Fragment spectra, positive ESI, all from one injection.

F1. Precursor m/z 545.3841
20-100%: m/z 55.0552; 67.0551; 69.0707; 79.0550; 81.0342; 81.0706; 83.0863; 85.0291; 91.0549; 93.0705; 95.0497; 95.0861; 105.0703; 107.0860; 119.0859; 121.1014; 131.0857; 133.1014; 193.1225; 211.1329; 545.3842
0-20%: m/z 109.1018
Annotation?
The ion is C33H53O6+. Confidence 0.94. Energy setting: 27.5.
Annotated peaks: 545.3842 C33H53O6+ (precursor); 211.1329 C12H19O3+; 193.1225 C12H17O2+; 133.1014 C10H13+; 131.0857 C10H11+; 121.1014 C9H13+; 119.0859 C9H11+; 109.1018 C8H13+; 107.0860 C8H11+; 105.0703 C8H9+; 95.0861 C7H11+; 95.0497 C6H7O+; 93.0705 C7H9+; 91.0549 C7H7+; 85.0291 C4H5O2+; 83.0863 C6H11+; 81.0706 C6H9+; 81.0342 C5H5O+; 79.0550 C6H7+; 69.0707 C5H9+; 67.0551 C5H7+; 55.0552 C4H7+

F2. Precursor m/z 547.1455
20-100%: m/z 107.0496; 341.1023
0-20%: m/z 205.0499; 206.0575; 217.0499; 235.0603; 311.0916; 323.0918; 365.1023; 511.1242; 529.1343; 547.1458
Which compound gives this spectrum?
Likely formula C26H26O13 ([M+H]+, ion C26H27O13+). Confidence 0.91. Energy setting: 27.5.
Annotated peaks: 547.1458 C26H27O13+ (precursor); 529.1343 C26H25O12+; 511.1242 C26H23O11+; 365.1023 C21H17O6+; 341.1023 C19H17O6+; 323.0918 C19H15O5+; 311.0916 C18H15O5+; 235.0603 C12H11O5+; 217.0499 C12H9O4+; 205.0499 C11H9O4+; 107.0496 C7H7O+

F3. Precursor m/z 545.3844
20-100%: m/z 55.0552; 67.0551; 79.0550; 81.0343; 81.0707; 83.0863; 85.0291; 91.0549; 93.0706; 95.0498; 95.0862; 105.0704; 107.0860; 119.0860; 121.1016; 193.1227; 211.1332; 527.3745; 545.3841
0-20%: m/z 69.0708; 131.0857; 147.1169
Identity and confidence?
The ion is C33H53O6+. Confidence 0.94. Energy setting: 27.5.
Annotated peaks: 545.3841 C33H53O6+ (precursor); 527.3745 C33H51O5+; 211.1332 C12H19O3+; 193.1227 C12H17O2+; 147.1169 C11H15+; 131.0857 C10H11+; 121.1016 C9H13+; 119.0860 C9H11+; 107.0860 C8H11+; 105.0704 C8H9+; 95.0862 C7H11+; 95.0498 C6H7O+; 93.0706 C7H9+; 91.0549 C7H7+; 85.0291 C4H5O2+; 83.0863 C6H11+; 81.0707 C6H9+; 81.0343 C5H5O+; 79.0550 C6H7+; 69.0708 C5H9+; 67.0551 C5H7+; 55.0552 C4H7+

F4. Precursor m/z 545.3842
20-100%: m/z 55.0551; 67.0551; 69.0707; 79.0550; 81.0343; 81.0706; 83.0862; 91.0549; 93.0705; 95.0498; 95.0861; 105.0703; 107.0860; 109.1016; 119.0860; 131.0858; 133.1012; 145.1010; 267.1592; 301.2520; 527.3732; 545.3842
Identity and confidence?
The ion is C33H53O6+. Confidence 0.94. Energy setting: 27.5.
Annotated peaks: 545.3842 C33H53O6+ (precursor); 527.3732 C33H51O5+; 267.1592 C15H23O4+; 145.1010 C11H13+; 133.1012 C10H13+; 131.0858 C10H11+; 119.0860 C9H11+; 109.1016 C8H13+; 107.0860 C8H11+; 105.0703 C8H9+; 95.0861 C7H11+; 95.0498 C6H7O+; 93.0705 C7H9+; 91.0549 C7H7+; 83.0862 C6H11+; 81.0706 C6H9+; 81.0343 C5H5O+; 79.0550 C6H7+; 69.0707 C5H9+; 67.0551 C5H7+; 55.0551 C4H7+

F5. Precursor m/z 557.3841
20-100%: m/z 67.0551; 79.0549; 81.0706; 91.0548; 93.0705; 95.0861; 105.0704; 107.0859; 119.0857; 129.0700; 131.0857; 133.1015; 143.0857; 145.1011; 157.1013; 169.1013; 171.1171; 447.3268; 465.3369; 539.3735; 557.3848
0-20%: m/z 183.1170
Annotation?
The ion is C34H53O6+. Confidence 1.00. Energy setting: 27.5.
Annotated peaks: 557.3848 C34H53O6+ (precursor); 539.3735 C34H51O5+; 465.3369 C31H45O3+; 447.3268 C31H43O2+; 183.1170 C14H15+; 171.1171 C13H15+; 169.1013 C13H13+; 157.1013 C12H13+; 145.1011 C11H13+; 143.0857 C11H11+; 133.1015 C10H13+; 131.0857 C10H11+; 129.0700 C10H9+; 119.0857 C9H11+; 107.0859 C8H11+; 105.0704 C8H9+; 95.0861 C7H11+; 93.0705 C7H9+; 91.0548 C7H7+; 81.0706 C6H9+; 79.0549 C6H7+; 67.0551 C5H7+

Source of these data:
Source given for the study: Rhynchosia volubilis
MS platform: Q Exactive
Title: Reference metabolome of Rhynchosia volubilis, several tissues, redundant spectra removed
